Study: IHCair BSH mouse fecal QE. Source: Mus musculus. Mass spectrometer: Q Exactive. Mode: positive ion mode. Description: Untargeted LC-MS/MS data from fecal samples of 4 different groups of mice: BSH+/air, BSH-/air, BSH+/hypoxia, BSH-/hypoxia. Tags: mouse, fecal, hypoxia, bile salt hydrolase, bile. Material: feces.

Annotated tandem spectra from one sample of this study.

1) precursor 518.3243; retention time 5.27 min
86.0966|18.0% C5H12N+
104.1071|79.2% C5H14NO+
125.0002|6.8% C2H6O4P+
184.0735|100.0% C5H15NO4P+
500.3136|9.3% C26H47NO6P+ (H2O lost)
518.3224|18.8% precursor
Interpretation: Level 3: LPC 18:3 | C26H48NO7P | [M+H]+.

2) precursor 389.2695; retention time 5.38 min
93.0701|13.0% C7H9+
95.0857|12.1% C7H11+
99.0443|100.0% C5H7O2+
119.0857|24.3% C9H11+
121.1012|14.0% C9H13+
133.1021|12.5% C10H13+
135.1170|11.9% C10H15+
145.1012|12.5% C11H13+
147.1167|18.0% C11H15+
157.1015|27.7% C12H13+
159.1178|30.6% C12H15+
171.1169|16.8% C13H15+
175.1129|10.0% C12H15O+
177.1283|10.4% C12H17O+
185.1324|15.7% C14H17+
199.1474|11.8% C15H19+
209.1330|9.3% C16H17+
211.1487|15.6% C16H19+
235.1698|9.1% C15H23O2+
253.1949|11.3% C19H25+
277.1957|10.6% C21H25+
283.2084|9.5%
313.2160|43.6% C21H29O2+ (C3H8O2 lost)
317.2281|11.0%
335.2370|23.3% C24H31O+ (3 H2O lost)
353.2471|66.1% C24H33O2+ (2 H2O lost)
371.2578|44.6% C24H35O3+ (H2O lost)
389.2692|78.2% precursor
Interpretation: Ion formula C24H37O4+; adduct and structure open. Likely class: Steroids and steroid derivatives. Estimated probability 0.99.
Possible structures for C24H36O4 [M+H]+ (probability): 3,6-Diketocholanic acid, CC(CCC(=O)O)C1CCC2C3CC(=O)C4CC(=O)CCC4(C)C3CCC12C, p=24%; CC1(C2CCC3C4CCC5(O)CC(=O)CCC5(C)C4CCC32C)CCC(=O)O1, p=7%; something else, p=69%

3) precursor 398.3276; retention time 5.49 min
81.0702|5.8% C6H9+
85.0286|100.0% C4H5O2+
95.0856|4.3% C7H11+
107.0854|3.4%
109.1013|3.2%
121.1012|4.0%
135.1169|6.4% C10H15+
144.1022|4.4% C7H14NO2+
147.1173|2.1%
149.1329|4.3% C11H17+
161.1329|2.6%
175.1480|3.2%
189.1639|2.3%
195.1384|3.6%
215.1795|3.2%
229.1948|3.5%
237.2221|2.3%
243.2104|3.6%
321.2580|4.9%
339.2689|10.4%
357.2792|28.5%
398.3271|71.0% precursor
Interpretation: Likely formula C23H44NO4 ([M]+, ion C23H44NO4+). Likely class: Fatty Acyls. Estimated probability 0.92.

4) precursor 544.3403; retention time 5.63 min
86.0966|20.5% C5H12N+
104.1071|82.1% C5H14NO+
125.0000|8.3% C2H6O4P+
184.0735|100.0% C5H15NO4P+
526.3297|6.6% C28H49NO6P+ (H2O lost)
544.3402|16.0% precursor
Interpretation: [M+H]+ of LPC 20:4, C28H50NO7P (rule-based lipid annotation).

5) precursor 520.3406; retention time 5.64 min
86.0966|17.5% C5H12N+
104.1071|75.5% C5H14NO+
125.0000|7.2% C2H6O4P+
184.0736|100.0% C5H15NO4P+
502.3300|8.3% C26H49NO6P+ (H2O lost)
520.3405|21.3% precursor
Interpretation: lysophosphatidylcholine; LPC 18:2; C26H50NO7P; [M+H]+.

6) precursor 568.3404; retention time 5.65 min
86.0966|21.2% C5H12N+
104.1071|85.1% C5H14NO+
124.9999|8.9% C2H6O4P+
184.0735|100.0% C5H15NO4P+
550.3297|8.2% C30H49NO6P+ (H2O lost)
568.3405|15.8% precursor
Interpretation: Fragments are those of a lysophosphatidylcholine. Mass fits LPC 22:6, C30H50NO7P, as [M+H]+.

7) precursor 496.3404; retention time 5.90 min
86.0966|17.2% C5H12N+
87.0999|4.5%
104.1071|81.6% C5H14NO+
105.1104|20.7%
125.0000|7.4% C2H6O4P+
184.0735|100.0% C5H15NO4P+
185.0770|26.0%
314.2774|2.8%
479.3331|11.7%
Interpretation: lysophosphatidylcholine; LPC 16:0; C24H50NO7P; [M+H]+.

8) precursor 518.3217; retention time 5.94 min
86.0966|13.9% C5H12N+
104.1071|100.0% C5H14NO+
146.9819|17.5% C2H5NaO4P+
313.2740|10.7% C19H37O3+
459.2487|61.7% C21H41NaO7P+ (C3H9N lost)
518.3220|20.5% precursor
Interpretation: C24H50NO7P, seen as [M+Na]+: LPC 16:0. (lysophosphatidylcholine)

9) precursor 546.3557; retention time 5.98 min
86.0967|17.1% C5H12N+
104.1071|66.7% C5H14NO+
125.0001|7.1% C2H6O4P+
184.0736|100.0% C5H15NO4P+
528.3455|6.1% C28H51NO6P+ (H2O lost)
546.3560|14.1% precursor
Interpretation: [M+H]+ of LPC 20:3, C28H52NO7P (rule-based lipid annotation).

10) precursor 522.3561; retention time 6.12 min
86.0966|17.4% C5H12N+
104.1071|74.0% C5H14NO+
125.0000|7.1% C2H6O4P+
184.0736|100.0% C5H15NO4P+
504.3455|8.2% C26H51NO6P+ (H2O lost)
522.3560|21.8% precursor
Interpretation: Fragments are those of a lysophosphatidylcholine. Mass fits LPC 18:1, C26H52NO7P, as [M+H]+.

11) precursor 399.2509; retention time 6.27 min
80.9484|4.5%
83.0858|25.7% C6H11+
90.9771|5.5%
98.9846|12.0% H4O4P+
101.0597|4.7%
101.0962|29.5% C6H13O+
125.0003|6.5% C2H6O4P+
143.0102|20.2% C2H8O5P+
199.0730|100.0% C6H16O5P+
249.9132|4.9%
299.1624|43.4% C12H28O6P+
310.6901|6.2%
310.7306|7.0%
399.2509|11.7% precursor
Interpretation: Tentative: Tri(butoxyethyl)phosphate (C18H39O7P, [M+H]+), CCCCOCCOP(=O)(OCCOCCCC)OCCOCCCC, or a close isomer. Compound class: Organic acids and derivatives / Organic phosphoric acids and derivatives.

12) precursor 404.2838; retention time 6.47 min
75.0267|19.1% C3H7S+
102.0553|5.1% C4H8NO2+
149.0268|15.7% C5H9O3S+
166.0535|86.0% C5H12NO3S+
294.2794|16.2% C19H36NO+
340.2851|100.0% C20H38NO3+ (CH4OS lost)
404.2833|4.3% precursor
Interpretation: Likely formula C21H41NO4S ([M+H]+, ion C21H42NO4S+). Likely class: Carboxylic acids and derivatives. Estimated probability 0.99.
Possible structures for C21H41NO4S [M+H]+ (probability): 2-(hexadecanoylamino)-4-methylsulfinylbutanoic acid, CCCCCCCCCCCCCCCC(=O)NC(CCS(C)=O)C(=O)O (in silico), p=14%; something else, p=86%

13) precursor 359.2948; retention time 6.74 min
81.0702|59.0% C6H9+
83.0859|13.4% C6H11+
93.0699|27.8% C7H9+
95.0858|68.9% C7H11+
107.0855|30.7% C8H11+
109.1015|48.6% C8H13+
121.1012|51.9% C9H13+
123.1170|15.0% C9H15+
133.1014|12.8% C10H13+
135.1169|72.8% C10H15+
147.1171|14.0% C11H15+
149.1327|63.3% C11H17+
163.1482|42.0% C12H19+
167.1065|11.0% C10H15O2+
177.1278|14.3% C12H17O+
177.1643|21.9% C13H21+
181.1226|16.9% C11H17O2+
187.1484|10.7% C14H19+
189.1643|13.3% C14H21+
191.1435|10.8% C13H19O+
195.1377|35.0% C12H19O2+
209.1534|12.0% C13H21O2+
235.1696|10.9% C15H23O2+
249.1855|15.9% C16H25O2+
263.2009|15.5% C17H27O2+ (C7H12 lost)
323.2743|20.6% C24H35+ (2 H2O lost)
341.2856|17.8% C24H37O+ (H2O lost)
359.2950|100.0% precursor
Interpretation: [M+H-H2O]+ of Lithocholic acid (C24H40O3); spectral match. CC(CCC(=O)O)C1CCC2C3CCC4CC(O)CCC4(C)C3CCC12C. Class: Steroids and steroid derivatives.

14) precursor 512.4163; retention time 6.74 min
87.0443|4.3% C4H7O2+
89.0599|100.0% C4H9O2+
131.0698|2.3%
133.0861|83.1% C6H13O3+
177.1124|21.7% C8H17O4+
183.9812|2.0%
221.1388|3.1%
239.1488|4.6% C10H23O6+
283.1765|3.0%
327.2019|59.1% C14H31O8+
Interpretation: Likely formula C26H54O8 ([M+NH4]+, ion C26H58NO8+). Likely class: Organooxygen compounds. Estimated probability 0.96.
Possible structures for C26H54O8 [M+NH4]+ (probability): Dodecylheptaglycol, CCCCCCCCCCCCOCCOCCOCCOCCOCCOCCOCCO, p=30%; CCCCCCCCCCC(C)OCCOCCOCCOCCOCCOCCOCCO (in silico), p=5%; something else, p=65%

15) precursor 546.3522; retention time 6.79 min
86.0966|15.4% C5H12N+
104.1071|100.0% C5H14NO+
140.0686|2.9%
146.9820|19.8% C2H5NaO4P+
341.3054|11.3% C21H41O3+
487.2801|58.1% C23H45NaO7P+ (C3H9N lost)
546.3535|19.7% precursor
Interpretation: Lipid LPC 18:0 (C26H54NO7P, [M+Na]+), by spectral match. (lysophosphatidylcholine)

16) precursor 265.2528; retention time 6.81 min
79.0546|4.7% C6H7+
81.0702|29.1% C6H9+
83.0858|22.7% C6H11+
85.0648|2.0% C5H9O+
85.1012|3.7% C6H13+
93.0701|13.0% C7H9+
95.0857|36.4% C7H11+
97.0649|6.6% C6H9O+
97.1014|30.4% C7H13+
107.0858|11.5% C8H11+
109.1014|27.2% C8H13+
111.0807|5.9% C7H11O+
111.1169|11.2% C8H15+
121.1014|26.0% C9H13+
123.1167|11.8% C9H15+
125.0961|2.8% C8H13O+
125.1327|2.7% C9H17+
135.1172|25.2% C10H15+
137.1326|5.2% C10H17+
140.0685|1.8%
149.1327|19.8% C11H17+
151.1482|5.5% C11H19+
163.1479|9.0% C12H19+
165.1657|2.6%
177.1649|9.3% C13H21+ (C5H12O lost)
191.1797|8.9% C14H23+ (C4H10O lost)
247.2424|49.8% C18H31+ (H2O lost)
265.2531|100.0% precursor
Interpretation: Ion formula C18H33O+; adduct and structure open. Likely class: Fatty Acyls. Estimated probability 1.00.

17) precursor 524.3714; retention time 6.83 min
86.0966|18.4% C5H12N+
104.1071|81.9% C5H14NO+
125.0000|6.4% C2H6O4P+
184.0735|100.0% C5H15NO4P+
341.3057|2.4%
506.3610|9.5% C26H53NO6P+ (H2O lost)
524.3715|24.5% precursor
Interpretation: [M+H]+ of LPC 18:0, C26H54NO7P (rule-based lipid annotation).

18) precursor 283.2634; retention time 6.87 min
79.0545|18.5% C6H7+
81.0701|84.7% C6H9+
83.0857|84.2% C6H11+
85.1014|56.0% C6H13+
93.0699|38.3% C7H9+
95.0856|77.5% C7H11+
97.0650|41.7% C6H9O+
97.1013|79.3% C7H13+
107.0856|53.0% C8H11+
109.1013|54.1% C8H13+
111.0807|35.9% C7H11O+
111.1170|29.4% C8H15+
115.0756|14.1% C6H11O2+
121.1013|76.6% C9H13+
123.1169|29.4% C9H15+
125.0962|36.5% C8H13O+
135.1170|80.4% C10H15+
139.1118|41.3% C9H15O+
149.1326|72.9% C11H17+
153.1276|38.8% C10H17O+
163.1482|48.9%
167.1432|30.0% C11H19O+
177.1639|36.8%
181.1590|19.6% C12H21O+
191.1796|25.9%
195.1738|14.3% C13H23O+ (C5H12O lost)
247.2423|100.0% C18H31+ (2 H2O lost)
265.2529|61.7% C18H33O+ (H2O lost)
Interpretation: Ion formula C18H35O2+; adduct and structure open. Estimated probability 1.00.

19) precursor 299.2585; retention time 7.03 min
79.0545|18.0%
81.0702|100.0% C6H9+
83.0858|68.6% C6H11+
95.0857|57.2% C7H11+
97.1013|73.6% C7H13+
107.0856|32.3% C8H11+
109.1013|48.1% C8H13+
111.1170|38.6% C8H15+
119.0857|17.1% C9H11+
121.1013|19.8% C9H13+
123.1169|54.5% C9H15+
125.1326|13.4% C9H17+
133.1013|27.6% C10H13+
135.1168|12.3% C10H15+
141.1275|92.8% C9H17O+
147.1170|19.4% C11H15+
149.1326|14.2% C11H17+
151.1118|11.7% C10H15O+
161.1328|19.2% C12H17+
163.1484|16.1% C12H19+
165.1276|12.2%
175.1482|13.7%
179.1433|11.5%
245.2266|49.6% C18H29+ (3 H2O lost)
253.2528|26.1%
263.2371|39.8% C18H31O+ (2 H2O lost)
281.2477|18.4% C18H33O2+ (H2O lost)
299.2584|57.1% precursor
Interpretation: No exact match. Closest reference: FA 18:2 ([M+H]+ 281.2475), shifted by +18.0106 (+H2O). (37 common, 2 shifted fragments) That gives C18H35O3+. Likely change: water added: a hydrated form, or a less dehydrated ion of the same compound. The scaffold is a hypothesis.

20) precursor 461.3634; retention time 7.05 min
81.0701|11.1% C6H9+
83.0858|2.8%
95.0857|8.3% C7H11+
97.1012|2.0%
109.1012|6.3% C8H13+
121.1012|2.3%
123.1169|4.4% C9H15+
137.0963|2.6%
149.0960|6.9% C10H13O+
151.0759|2.3%
163.1125|5.9% C11H15O+
165.0913|100.0% C10H13O2+
175.1123|3.2%
177.0910|7.0% C11H13O2+
191.1068|4.0%
205.1225|11.1% C13H17O2+
321.2405|11.7%
343.2216|5.4%
425.3410|2.6%
443.3532|8.0% C29H47O3+ (H2O lost)
Interpretation: Ion formula C29H49O4+; adduct and structure open. Likely class: Prenol lipids. Estimated probability 1.00.

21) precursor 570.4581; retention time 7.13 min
87.0441|2.5%
89.0598|100.0% C4H9O2+
121.1327|2.1%
133.0860|76.2% C6H13O3+
177.1123|23.6% C8H17O4+
221.1381|3.0%
283.1749|3.0%
310.7478|3.6%
327.2004|4.1%
371.2279|38.7% C16H35O9+
434.2313|4.6%
570.4551|3.7% precursor
Interpretation: Likely formula C29H60O9 ([M+NH4]+, ion C29H64NO9+). Likely class: Organooxygen compounds. Estimated probability 0.96.
Possible structures for C29H60O9 [M+NH4]+ (probability): CCCCCCCCCCCC(C)OCCOCCOCCOCCOCCOCCOCCOCCO, p=26%; CCCCCCCCCCCCCOCCOCCOCCOCCOCCOCCOCCOCCO, p=14%; CCCCCCCCCCC(CC)OCCOCCOCCOCCOCCOCCOCCOCCO (in silico), p=4%; CCCCCCC(CCCCCC)OCCOCCOCCOCCOCCOCCOCCOCCO (in silico), p=3%; something else, p=53%

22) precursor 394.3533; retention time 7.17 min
89.0599|83.3%
107.0701|5.8% C4H11O3+
133.0861|47.1%
151.0966|8.7% C6H15O4+
177.1128|8.5%
195.1230|100.0% C8H19O5+
310.7257|2.0%
394.3477|11.8%
Interpretation: Likely formula C21H44O5 ([M+NH4]+, ion C21H48NO5+). Likely class: Organooxygen compounds. Estimated probability 0.98.
Possible structures for C21H44O5 [M+NH4]+ (probability): 2-[2-[2-(2-tridecoxyethoxy)ethoxy]ethoxy]ethanol, CCCCCCCCCCCCCOCCOCCOCCOCCO, p=13%; 2-[2-[2-(2-tridecan-7-yloxyethoxy)ethoxy]ethoxy]ethanol, CCCCCCC(CCCCCC)OCCOCCOCCOCCO, p=6%; CCCCCCCCCCCC(C)OCCOCCOCCOCCO (in silico), p=4%; something else, p=77%
